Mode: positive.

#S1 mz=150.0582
> 50 %: 150.0581 [C5H12NO2S+ (precursor)]. 20–50 %: 104.0523 [C4H10NS+ (loss of CH2O2)]. 5–20 %: 133.0309 [C5H9O2S+ (loss of NH3)] 132.9584 102.0544 [C4H8NO2+ (loss of CH4S)] 135.0326. ≤ 5 %: 115.0754 128.0225 127.0383 134.0679 123.0437 111.0099 131.9905 146.0295 144.0201 105.0317 130.9921 84.9592 104.8935 133.1344.
What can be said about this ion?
Ion C5H12NO2S+, likely [M+H]+ of C5H11NO2S; structure open. Class: Carboxylic acids and derivatives. Estimated probability 0.93. RT = 0.4 min.
Structure candidates for C5H11NO2S [M+H]+, most likely first: Methionine, CSCCC(N)C(=O)O (39%); none of these (61%)

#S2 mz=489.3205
> 50 %: 453.2998 [C29H41O4+ (loss of 2 H2O)] 443.3158 [C28H43O4+ (loss of CH2O2)] 471.3086 [C29H43O5+ (loss of H2O)]. 20–50 %: 469.3265 161.1325 [C12H17+] 435.2892 [C29H39O3+ (loss of 3 H2O)] 425.3039 [C28H41O3+ (loss of CH2O2 + H2O)] 489.3206 [C29H45O6+ (precursor)] 173.1310 223.1302 454.3066 [C29H42O4+•] 407.2960 [C28H39O2+ (loss of CH6O4)] 472.3161 [C29H44O5+•] 389.2816 [C28H37O+]. 5–20 %: 217.1575 [C15H21O+] 487.3382 441.3359 451.3210 133.1023 177.1257 473.3038 409.3032.
Best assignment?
Composition C29H45O6+; not identified further. Estimated probability 1.00. RT = 4.6 min.
Structure candidates for C29H44O6 [M+H]+, most likely first: CC1(C)CCC2(C(=O)O)CCC3=C(CCC4C3(C)CCC3C4(C)CC(O)C(O)C3(C)C(=O)O)C2C1 (12%); none of these (88%)

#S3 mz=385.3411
> 50 %: 367.3331 [C22H43N2O2+ (loss of H2O)]. 20–50 %: 350.3063 [C22H40NO2+ (loss of H2O + NH3)] 385.3411 [C22H45N2O3+ (precursor)] 368.3314. 5–20 %: 351.3026 353.2542 332.2929 [C22H38NO+ (loss of 2 H2O + NH3)] 371.6736 115.0519 160.0721 217.1563 333.2971 342.9638 304.1478 323.1146 360.2493 366.6712 157.1008 [C12H13+] 335.0111 275.1105 328.1665 356.6986.
Annotation?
Composition C22H45N2O3+; not identified further. Estimated probability 0.91. RT = 5.6 min

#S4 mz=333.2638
> 50 %: 279.2312 [C18H31O2+ (loss of 3 H2O)]. 20–50 %: 297.2413 [C18H33O3+ (loss of 2 H2O)]. 5–20 %: 261.2206 [C18H29O+ (loss of H8O4)] 298.2440 280.2405 109.1013 [C8H13+] 297.2087 131.0848 [C10H11+] 121.1024 262.2277 123.1148 333.2683 93.0703 [C7H9+] 149.1357 95.0862 [C7H11+] 141.0908 [C8H13O2+]. ≤ 5 %: 139.1117 [C9H15O+] 315.2491 331.0806 161.1284 270.0531 165.1241.
Which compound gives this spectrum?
Ion C18H37O5+, likely [M+H]+ of C18H36O5; structure open. Class: Fatty Acyls. Estimated probability 0.95. RT = 4.9 min

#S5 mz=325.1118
> 50 %: 145.0493 [C6H9O4+] 85.0296 163.0596 [C6H11O5+]. 20–50 %: 127.0380 [C6H7O3+]. 5–20 %: 173.0401 118.0848 97.0288 [C5H5O2+] 306.1161 99.0431 [C5H7O2+] 177.0399 [C6H9O6+] 241.0598 177.0589 323.0556 243.0153 161.0280 204.0793 264.9938 323.1535 189.0485 323.0820 138.0536 253.0052.
What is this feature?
Composition C12H21O10+; not identified further. Estimated probability 1.00. RT = 0.3 min

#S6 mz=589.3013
> 50 %: 589.3012 [C33H41N4O6+ (precursor)]. 20–50 %: 464.2178 [C26H30N3O5+] 587.2865 465.2211. 5–20 %: 346.1920 [C22H24N3O+] 406.2092 [C21H30N2O6+•] 348.2103 466.2413 463.2044 333.1793 [C18H25N2O4+] 462.2012 [C26H28N3O5+]. ≤ 5 %: 297.1183 [C12H17N4O5+] 347.1940 393.2056 211.1210 [C11H17NO3+•] 422.2380 390.1783 421.2365 404.1826 [C20H26N3O6+] 332.1664 405.2065 [C26H29O4+] 344.1830 [C15H26N3O6+].
Best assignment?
Ion C33H41N4O6+, likely [M+H]+ of C33H40N4O6; structure open. Class: Tetrapyrroles and derivatives. Estimated probability 0.92. RT = 4.8 min.
Structure candidates for C33H40N4O6 [M+H]+, most likely first: CC=C1C(=Cc2[nH]c(C=C3N=C(CC4NC(=O)C(CC)=C4C)C(C)=C3CCC(=O)O)c(CCC(=O)O)c2C)NC(=O)C1C (in silico) (11%); none of these (89%)

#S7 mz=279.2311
> 50 %: 279.2313 [C18H31O2+ (precursor)]. 20–50 %: 81.0704 [C6H9+]. 5–20 %: 261.2185 95.0850 [C7H11+] 109.1011 [C8H13+] 161.1323 [C12H17+] 137.1319 [C10H17+] 121.0996 179.1407 153.1258 135.1190 165.1286 97.1017 [C7H13+]. ≤ 5 %: 163.1482 [C12H19+] 147.1121 243.2070 262.2204 149.1330 [C11H17+] 82.0743 137.0941 151.1535 215.1788 [C16H23+ (loss of C2H8O2)].
What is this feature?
Composition C18H31O2+; not identified further. Estimated probability 1.00. RT = 6.2 min

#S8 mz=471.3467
> 50 %: 471.3454 [C30H47O4+ (precursor)] 453.3350 [C30H45O3+ (loss of H2O)]. 20–50 %: 454.3382 121.1010 [C9H13+]. 5–20 %: 95.0862 [C7H11+] 277.1802 [C17H25O3+] 455.3188 109.1021 425.3384 435.3232 [C30H43O2+ (loss of 2 H2O)] 173.1326 [C13H17+] 441.3337 [C29H45O3+ (loss of CH2O)] 175.1459 163.1474 [C12H19+] 203.1804 135.1150 303.1923 159.1178 177.1648 219.1444 219.1714 423.3260 [C29H43O2+ (loss of CH4O2)].
Identity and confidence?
Composition C30H47O4+; not identified further. Estimated probability 1.00. RT = 6.1 min

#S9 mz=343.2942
> 50 %: 240.2314 [C15H30NO+]. 20–50 %: 241.2328. 5–20 %: 343.2979 [C19H39N2O3+ (precursor)] 323.1400 130.0913 173.1451 251.0978 252.1343 150.0701 165.0587 251.0099 84.0809 [C5H10N+] 163.0750 [C10H11O2+] 249.0249 109.1006 [C8H13+] 163.0608 220.0712 251.1191 312.1993 262.1208 121.1035 226.1709.
Identity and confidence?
Composition C19H39N2O3+; not identified further. Estimated probability 0.91. RT = 5.7 min

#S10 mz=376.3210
> 50 %: 376.3196 [C24H42NO2+ (precursor)] 121.0652 [C8H9O+]. 5–20 %: 138.0900 122.0673 339.2249 221.2375 265.2518 [C18H33O+] 339.8793 355.2704 121.1000. ≤ 5 %: 103.0525 234.1259 189.1431 223.0523 337.1598 97.1047 139.1459 149.0102 371.1643 161.0045 331.1824 338.1601.
What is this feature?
Composition C24H42NO2+; not identified further. Estimated probability 0.99. RT = 9.9 min

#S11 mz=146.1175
> 50 %: 146.1176 [C7H16NO2+ (precursor)]. 5–20 %: 100.1121 [C6H14N+ (loss of CH2O2)] 128.1072 [C7H14NO+ (loss of H2O)]. ≤ 5 %: 130.0881 101.0616 119.0471 129.0588 86.0595 [C4H8NO+ (loss of C3H8O)] 118.0876 127.0480 90.0885 99.0447 85.0282 120.0842 111.0063 137.0609 86.0963 [C5H12N+ (loss of C2H4O2)] 100.0511 89.1085 127.1086 102.0538 84.0813 [C5H10N+ (loss of C2H6O2)].
Identity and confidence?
Composition C7H16NO2+; not identified further. Estimated probability 0.99. RT = 0.3 min

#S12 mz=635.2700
> 50 %: 591.2802 [C32H39N4O7+ (loss of CO2)] 305.1501 [C16H21N2O4+] 287.1374 [C16H19N2O3+]. 20–50 %: 635.2762 [C33H39N4O9+ (precursor)] 148.0754 [C9H10NO+] 450.2013 [C25H28N3O5+] 592.2886 306.1492 [C20H20NO2+] 451.2036 [C32H25N3+•] 140.0694 [C5H8N4O+•] 452.2229 [C30H30NO3+]. 5–20 %: 288.1407 122.0583 [C5H6N4+•] 273.1219 [C15H17N2O3+] 433.1804 [C30H25O3+] 632.3649 408.1909 [C23H26N3O4+] 246.1327 [C11H20NO5+] 350.1815 [C15H28NO8+] 409.2000 633.2851 227.1201.
Which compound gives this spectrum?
Ion C33H39N4O9+, likely [M+H]+ of C33H38N4O9; structure open. Class: Tetrapyrroles and derivatives. Estimated probability 0.93. RT = 3.5 min

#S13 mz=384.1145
> 50 %: 252.0724 [C9H10N5O4+] 384.1158 [C14H18N5O8+ (precursor)]. 20–50 %: 136.0608 162.0765. 5–20 %: 188.0585 253.0729 382.1461 234.0612 382.1913 148.0619 [C6H6N5+] 192.0505. ≤ 5 %: 366.1387 206.0679 [C8H8N5O2+] 313.2004 249.1443 183.0735 369.1735 145.0510 314.1188 343.1936 382.1056 365.1254.
Best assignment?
Tentative: S-N6-succinyladenosine (C14H17N5O8, [M+H]+), O=C(O)CC(Nc1ncnc2c1ncn2C1OC(CO)C(O)C1O)C(=O)O, or a close isomer. Compound class: Purine nucleosides. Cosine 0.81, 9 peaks. RT = 1.8 min

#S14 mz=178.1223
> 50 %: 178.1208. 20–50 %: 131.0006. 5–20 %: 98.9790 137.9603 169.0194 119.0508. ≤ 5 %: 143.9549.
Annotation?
No confident match or formula. RT = 6.7 min

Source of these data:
Species: Mus musculus
Instrument: maXis
Preparation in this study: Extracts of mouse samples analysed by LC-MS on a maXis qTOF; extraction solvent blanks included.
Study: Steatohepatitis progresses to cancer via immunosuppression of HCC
